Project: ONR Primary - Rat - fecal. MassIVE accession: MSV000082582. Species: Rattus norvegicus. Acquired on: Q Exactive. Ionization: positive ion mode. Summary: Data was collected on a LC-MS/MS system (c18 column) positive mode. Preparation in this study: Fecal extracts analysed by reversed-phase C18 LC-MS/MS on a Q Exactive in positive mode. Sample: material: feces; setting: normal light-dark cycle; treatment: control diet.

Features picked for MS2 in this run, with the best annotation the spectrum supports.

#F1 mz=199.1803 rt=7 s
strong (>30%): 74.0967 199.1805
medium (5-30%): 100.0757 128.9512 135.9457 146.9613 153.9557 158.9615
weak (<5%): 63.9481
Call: Likely formula C11H22N2O ([M+H]+, ion C11H23N2O+). Class: Organic carbonic acids and derivatives.
Chance of each structure for C11H22N2O [M+H]+: 3-cyclohexyl-1,1-diethylurea, CCN(CC)C(=O)NC1CCCCC1 0.18; something else 0.82
Peaks: 74.0967 C4H12N+ loss of C7H11NO; 100.0757 C5H10NO+ loss of C6H13N; 199.1805 precursor

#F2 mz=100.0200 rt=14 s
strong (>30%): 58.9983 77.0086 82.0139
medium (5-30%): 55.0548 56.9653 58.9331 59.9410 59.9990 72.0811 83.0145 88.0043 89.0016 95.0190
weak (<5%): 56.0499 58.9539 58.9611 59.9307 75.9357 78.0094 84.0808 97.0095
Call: Not annotated.

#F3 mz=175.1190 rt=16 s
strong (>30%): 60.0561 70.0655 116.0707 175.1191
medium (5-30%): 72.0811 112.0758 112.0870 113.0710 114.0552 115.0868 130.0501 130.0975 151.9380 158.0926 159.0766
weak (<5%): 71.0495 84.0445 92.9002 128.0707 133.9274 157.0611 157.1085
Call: Tentative: Arginine (C6H14N4O2, [M+H]+), N=C(N)NCCCC(N)C(=O)O, or a close isomer. Class: Organic acids and derivatives > Carboxylic acids and derivatives.
Peaks: 70.0655 C4H8N+ loss of C2H7N3O2; 71.0495 C4H7O+ loss of C2H8N4O; 72.0811 C4H10N+ loss of C2H5N3O2; 112.0870 C5H10N3+ loss of CH5NO2; 113.0710 C5H9N2O+ loss of CH6N2O; 115.0868 C5H11N2O+ loss of CH4N2O; 116.0707 C5H10NO2+ loss of CH5N3; 130.0975 C5H12N3O+ loss of CH3NO; 157.1085 C6H13N4O+ loss of H2O; 158.0926 C6H12N3O2+ loss of NH3; 175.1191 precursor

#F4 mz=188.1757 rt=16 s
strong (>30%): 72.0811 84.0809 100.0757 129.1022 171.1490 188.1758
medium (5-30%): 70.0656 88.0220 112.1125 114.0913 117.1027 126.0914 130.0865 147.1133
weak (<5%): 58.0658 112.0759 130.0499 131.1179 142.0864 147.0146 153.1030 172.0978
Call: Neutral formula C9H21N3O ([M+H]+); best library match N1-Acetylspermidine, SMILES C(CCNC(C)=O)NCCCCN. Compound class: Organic acids and derivatives > Carboximidic acids and derivatives.
Peaks: 58.0658 C3H8N+ loss of C6H14N2O; 70.0656 C4H8N+ loss of C5H14N2O; 72.0811 C4H10N+ from *CCCCN; 84.0809 C5H10N+ loss of C4H12N2O; 100.0757 C5H10NO+ from *CCCNC(C)=O; 112.1125 C7H14N+ loss of C2H8N2O; 114.0913 C6H12NO+ loss of C3H10N2; 117.1027 C5H13N2O+ from *NCCCNC(C)=O; 129.1022 C6H13N2O+ from *CNCCCNC(C)=O; 131.1179 C6H15N2O+ from *CNCCCNC(C)=O; 171.1490 C9H19N2O+ loss of NH3; 188.1758 precursor

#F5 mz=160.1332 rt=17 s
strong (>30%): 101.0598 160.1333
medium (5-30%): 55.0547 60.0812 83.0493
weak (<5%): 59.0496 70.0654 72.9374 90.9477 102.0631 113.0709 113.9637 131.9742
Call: Composition C8H18NO2+; not identified further.
Peaks: 55.0547 C4H7+ loss of C4H11NO2; 60.0812 C3H10N+ loss of C5H8O2; 83.0493 C5H7O+ loss of C3H11NO; 101.0598 C5H9O2+ loss of C3H9N; 160.1333 precursor

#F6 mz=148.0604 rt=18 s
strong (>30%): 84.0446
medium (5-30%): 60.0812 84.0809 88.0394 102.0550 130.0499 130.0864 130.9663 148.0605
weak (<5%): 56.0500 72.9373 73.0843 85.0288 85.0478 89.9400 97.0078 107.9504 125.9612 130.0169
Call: Level 3: C5H9NO4 | [M+H]+ | glutamic acid or isomer | NC(CCC(=O)O)C(=O)O. Compound class: Organic acids and derivatives > Carboxylic acids and derivatives.
Peaks: 56.0500 C3H6N+ loss of C2H4O4; 84.0446 C4H6NO+ loss of CH2O2 + H2O; 85.0288 C4H5O2+ loss of CH5NO2; 88.0394 C3H6NO2+ loss of C2H4O2; 102.0550 C4H8NO2+ loss of CH2O2; 130.0499 C5H8NO3+ loss of H2O; 148.0605 precursor

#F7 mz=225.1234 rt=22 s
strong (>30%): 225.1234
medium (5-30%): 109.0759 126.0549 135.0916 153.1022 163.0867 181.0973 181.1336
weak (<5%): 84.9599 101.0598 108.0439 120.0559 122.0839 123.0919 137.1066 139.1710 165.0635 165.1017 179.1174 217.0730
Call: Composition C11H17N2O3+; not identified further.
Peaks: 101.0598 C5H9O2+ loss of C6H8N2O; 108.0439 C6H6NO+ loss of C5H11NO2; 109.0759 C6H9N2+ loss of C5H8O3; 123.0919 C7H11N2+ loss of C4H6O3; 126.0549 C6H8NO2+ loss of C5H9NO; 135.0916 C8H11N2+ loss of C3H6O3; 137.1066 C8H13N2+ loss of C3H4O3; 153.1022 C8H13N2O+ loss of C3H4O2; 163.0867 C9H11N2O+ loss of C2H6O2; 165.1017 C9H13N2O+ loss of C2H4O2; 179.1174 C10H15N2O+ loss of CH2O2; 181.0973 C9H13N2O2+ loss of C2H4O; 181.1336 C10H17N2O+ loss of CO2; 225.1234 precursor

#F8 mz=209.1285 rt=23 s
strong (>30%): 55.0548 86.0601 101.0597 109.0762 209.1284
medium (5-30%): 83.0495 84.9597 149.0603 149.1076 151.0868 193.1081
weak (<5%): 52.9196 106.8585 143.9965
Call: Composition C11H17N2O2+; not identified further.
Chance of each structure for C11H17N2O2 [M]+: Cc1cc[n+](CCCCC(=O)O)c(N)c1 (in silico) 0.09; Cc1ccc(N)[n+](CCCCC(=O)O)c1 (in silico) 0.05; Cc1ccc[n+](CCCCC(=O)O)c1N (in silico) 0.04; something else 0.82
Peaks: 55.0548 C4H7+ loss of C7H10N2O2; 83.0495 C5H7O+ loss of C6H10N2O; 86.0601 C4H8NO+ loss of C7H9NO; 101.0597 C5H9O2+ loss of C6H8N2; 109.0762 C6H9N2+ loss of C5H8O2; 149.0603 C9H9O2+ loss of C2H8N2; 149.1076 C9H13N2+ loss of C2H4O2; 151.0868 C8H11N2O+ loss of C3H6O; 209.1284 precursor

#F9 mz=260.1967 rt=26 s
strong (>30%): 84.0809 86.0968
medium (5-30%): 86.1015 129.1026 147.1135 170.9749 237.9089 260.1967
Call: H-Lys-Leu-OH, CC(C)CC(NC(=O)C(N)CCCCN)C(=O)O or a close isomer (C12H25N3O3, [M+H]+). Class: Carboxylic acids and derivatives.
Chance of each structure for C12H25N3O3 [M+H]+: H-Lys-Leu-OH, CC(C)CC(NC(=O)C(N)CCCCN)C(=O)O 0.38; Lysyl-Isoleucine, CCC(C)C(NC(=O)C(N)CCCCN)C(=O)O 0.04; something else 0.58
Peaks: 84.0809 C5H10N+ loss of C7H16N2O3; 86.0968 C5H12N+ loss of C7H14N2O3; 129.1026 C6H13N2O+ loss of C6H13NO2; 147.1135 C6H15N2O2+ loss of C6H11NO; 260.1967 precursor

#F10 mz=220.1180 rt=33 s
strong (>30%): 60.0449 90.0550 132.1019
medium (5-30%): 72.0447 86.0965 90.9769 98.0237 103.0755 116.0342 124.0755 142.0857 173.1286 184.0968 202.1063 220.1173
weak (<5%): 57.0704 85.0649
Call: Formula C9H17NO5, ion [M+H]+. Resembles pantothenic acid (CC(C)(CO)C(O)C(=O)NCCC(=O)O) but not peak for peak; possibly an isomer. (Organic oxygen compounds / Organooxygen compounds).
Peaks: 57.0704 C4H9+ loss of C5H9NO5; 72.0447 C3H6NO+ loss of C6H12O4; 85.0649 C5H9O+ loss of C4H9NO4; 86.0965 C5H12N+ loss of C4H6O5; 90.0550 C3H8NO2+ loss of C6H10O3; 98.0237 C4H4NO2+ loss of C5H14O3; 103.0755 C5H11O2+ loss of C4H7NO3; 116.0342 C4H6NO3+ loss of C5H12O2; 124.0755 C7H10NO+ loss of C2H8O4; 142.0857 C7H12NO2+ loss of C2H6O3; 184.0968 C9H14NO3+ loss of 2 H2O; 220.1173 precursor

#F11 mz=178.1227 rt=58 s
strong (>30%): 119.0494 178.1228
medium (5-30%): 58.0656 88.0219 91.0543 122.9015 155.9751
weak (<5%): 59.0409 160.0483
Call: Composition C11H16NO+; not identified further.
Chance of each structure for C11H16NO [M]+: trimethyl(phenacyl)azanium, C[N+](C)(C)CC(=O)c1ccccc1 0.23; (3-formylphenyl)methyl-trimethylazanium, C[N+](C)(C)Cc1cccc(C=O)c1 0.18; (2-formylphenyl)methyl-trimethylazanium, C[N+](C)(C)Cc1ccccc1C=O 0.17; (4-formylphenyl)methyl-trimethylazanium, C[N+](C)(C)Cc1ccc(C=O)cc1 0.04; something else 0.38
Peaks: 58.0656 C3H8N+ loss of C8H8O; 91.0543 C7H7+ loss of C4H9NO; 119.0494 C8H7O+ loss of C3H9N; 178.1228 precursor

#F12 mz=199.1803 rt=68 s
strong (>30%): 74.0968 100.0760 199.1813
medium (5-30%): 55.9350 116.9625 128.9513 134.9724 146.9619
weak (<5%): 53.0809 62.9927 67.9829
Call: Likely formula C11H22N2O ([M+H]+, ion C11H23N2O+). Class: Organic carbonic acids and derivatives.
Chance of each structure for C11H22N2O [M+H]+: 3-cyclohexyl-1,1-diethylurea, CCN(CC)C(=O)NC1CCCCC1 0.18; something else 0.82
Peaks: 74.0968 C4H12N+ loss of C7H11NO; 100.0760 C5H10NO+ loss of C6H13N; 199.1813 precursor

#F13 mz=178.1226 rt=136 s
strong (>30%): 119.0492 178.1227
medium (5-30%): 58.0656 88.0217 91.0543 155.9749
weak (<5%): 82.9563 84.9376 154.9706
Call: Composition C11H16NO+; not identified further.
Chance of each structure for C11H16NO [M]+: trimethyl(phenacyl)azanium, C[N+](C)(C)CC(=O)c1ccccc1 0.23; (3-formylphenyl)methyl-trimethylazanium, C[N+](C)(C)Cc1cccc(C=O)c1 0.18; (2-formylphenyl)methyl-trimethylazanium, C[N+](C)(C)Cc1ccccc1C=O 0.17; (4-formylphenyl)methyl-trimethylazanium, C[N+](C)(C)Cc1ccc(C=O)cc1 0.04; something else 0.38
Peaks: 58.0656 C3H8N+ loss of C8H8O; 91.0543 C7H7+ loss of C4H9NO; 119.0492 C8H7O+ loss of C3H9N; 178.1227 precursor

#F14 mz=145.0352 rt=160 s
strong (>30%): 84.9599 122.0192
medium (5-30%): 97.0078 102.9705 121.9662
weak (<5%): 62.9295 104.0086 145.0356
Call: Unknown.

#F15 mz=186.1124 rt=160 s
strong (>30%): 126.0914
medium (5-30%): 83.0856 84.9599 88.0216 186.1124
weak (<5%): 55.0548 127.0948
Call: Likely formula C9H15NO3 ([M+H]+, ion C9H16NO3+).
Peaks: 83.0856 C6H11+ loss of C3H5NO3; 126.0914 C7H12NO+ loss of C2H4O2; 186.1124 precursor

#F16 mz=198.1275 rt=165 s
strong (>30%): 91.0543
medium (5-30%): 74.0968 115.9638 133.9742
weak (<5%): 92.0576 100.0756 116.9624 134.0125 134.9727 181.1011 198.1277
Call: Composition C14H16N+; not identified further. Class: Benzene and substituted derivatives.
Peaks: 91.0543 C7H7+ loss of C7H9N; 198.1277 precursor

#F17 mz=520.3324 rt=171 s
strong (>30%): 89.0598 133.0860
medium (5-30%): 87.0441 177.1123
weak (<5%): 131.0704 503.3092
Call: C22H46O12, seen as [M+NH4]+. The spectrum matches undecaethylene glycol, OCCOCCOCCOCCOCCOCCOCCOCCOCCOCCOCCO (MSI level 2). Belongs to Organic oxygen compounds / Organooxygen compounds.
Peaks: 87.0441 C4H7O2+; 89.0598 C4H9O2+ from *CCOCCO; 131.0704 C6H11O3+; 133.0860 C6H13O3+ from *CCOCCOCCO; 177.1123 C8H17O4+ from *CCOCCOCCOCCO

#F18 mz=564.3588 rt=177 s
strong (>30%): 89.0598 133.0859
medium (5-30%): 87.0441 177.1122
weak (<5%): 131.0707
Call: [M+NH4]+, C24H50O13, OCCOCCOCCOCCOCCOCCOCCOCCOCCOCCOCCOCCO, dodecaethylene glycol [level 2]. (Organooxygen compounds).
Peaks: 87.0441 C4H7O2+; 89.0598 C4H9O2+ from *CCOCCO; 131.0707 C6H11O3+; 133.0859 C6H13O3+ from *CCOCCOCCO; 177.1122 C8H17O4+ from *CCOCCOCCOCCO

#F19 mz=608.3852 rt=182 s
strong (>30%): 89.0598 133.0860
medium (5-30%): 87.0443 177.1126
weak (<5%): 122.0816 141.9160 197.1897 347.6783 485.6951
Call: Best structure, with high confidence: HO-PEG13-OH, OCCOCCOCCOCCOCCOCCOCCOCCOCCOCCOCCOCCOCCO (C26H54O14, [M+NH4]+). Class: Organooxygen compounds.
Chance of each structure for C26H54O14 [M+NH4]+: HO-PEG13-OH, OCCOCCOCCOCCOCCOCCOCCOCCOCCOCCOCCOCCOCCO 0.97; something else 0.03
Peaks: 87.0443 C4H7O2+; 89.0598 C4H9O2+ from *CCOCCO; 133.0860 C6H13O3+ from *CCOCCOCCO; 177.1126 C8H17O4+ from *CCOCCOCCOCCO

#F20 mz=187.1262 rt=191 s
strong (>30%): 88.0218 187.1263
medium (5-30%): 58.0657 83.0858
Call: Likely formula C9H18N2S ([M+H]+, ion C9H19N2S+).
Chance of each structure for C9H18N2S [M+H]+: N-ethyl-4-propan-2-yl-1,3-thiazinan-2-imine, CCN=C1NC(C(C)C)CCS1 0.07; 3-cyclopropyl-1-ethyl-1-propan-2-ylthiourea, CCN(C(=S)NC1CC1)C(C)C 0.06; something else 0.87
Peaks: 58.0657 C3H8N+ loss of C6H11NS; 83.0858 C6H11+ loss of C3H8N2S; 88.0218 C3H6NS+ loss of C6H13N; 187.1263 precursor

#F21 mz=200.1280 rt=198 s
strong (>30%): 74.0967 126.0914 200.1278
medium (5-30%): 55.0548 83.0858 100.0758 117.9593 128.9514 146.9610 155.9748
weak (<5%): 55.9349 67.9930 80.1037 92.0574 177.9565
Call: Composition C10H18NO3+; not identified further.
Peaks: 55.0548 C4H7+ loss of C6H11NO3; 74.0967 C4H12N+ loss of C6H6O3; 83.0858 C6H11+ loss of C4H7NO3; 100.0758 C5H10NO+ loss of C5H8O2; 126.0914 C7H12NO+ loss of C3H6O2; 200.1278 precursor

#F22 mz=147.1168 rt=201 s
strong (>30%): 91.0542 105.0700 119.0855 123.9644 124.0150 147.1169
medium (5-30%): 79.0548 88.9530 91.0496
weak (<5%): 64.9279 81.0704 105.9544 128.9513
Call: Composition C11H15+; not identified further.
Peaks: 79.0548 C6H7+ loss of C5H8; 81.0704 C6H9+ loss of C5H6; 91.0542 C7H7+ loss of C4H8; 105.0700 C8H9+ loss of C3H6; 119.0855 C9H11+ loss of C2H4; 147.1169 precursor

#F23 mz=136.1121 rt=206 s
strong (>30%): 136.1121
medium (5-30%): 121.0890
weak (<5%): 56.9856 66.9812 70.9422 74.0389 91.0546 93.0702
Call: Composition C9H14N+; not identified further.
Peaks: 91.0546 C7H7+ loss of C2H7N; 93.0702 C7H9+ loss of C2H5N; 121.0890 C8H11N+•; 136.1121 precursor

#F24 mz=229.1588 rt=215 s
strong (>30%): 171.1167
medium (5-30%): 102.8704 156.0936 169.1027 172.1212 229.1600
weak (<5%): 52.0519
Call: Composition C16H21O+; not identified further.
Peaks: 171.1167 C13H15+ loss of C3H6O; 229.1600 precursor

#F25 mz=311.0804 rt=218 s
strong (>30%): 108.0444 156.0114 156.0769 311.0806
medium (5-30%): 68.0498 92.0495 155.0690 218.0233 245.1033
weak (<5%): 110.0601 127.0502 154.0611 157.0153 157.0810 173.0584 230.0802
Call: Neutral formula C12H14N4O4S ([M+H]+); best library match Sulfadimethoxine, SMILES COc1cc(NS(=O)(=O)c2ccc(N)cc2)nc(OC)n1. Ambiguous: Sulfadoxine (COc1ncnc(NS(=O)(=O)c2ccc(N)cc2)c1OC) fits too. (Benzenoids / Benzene and substituted derivatives).
Peaks: 92.0495 C6H6N+; 108.0444 C6H6NO+; 110.0601 C6H8NO+; 127.0502 C5H7N2O2+ loss of C7H8N2O2S; 154.0611 C6H8N3O2+ loss of C6H7NO2S; 156.0114 C6H6NO2S+ loss of C6H9N3O2; 156.0769 C6H10N3O2+ loss of C6H5NO2S; 218.0233 C6H8N3O4S+ loss of C6H7N; 245.1033 C12H13N4O2+ loss of H2O2S; 311.0806 precursor
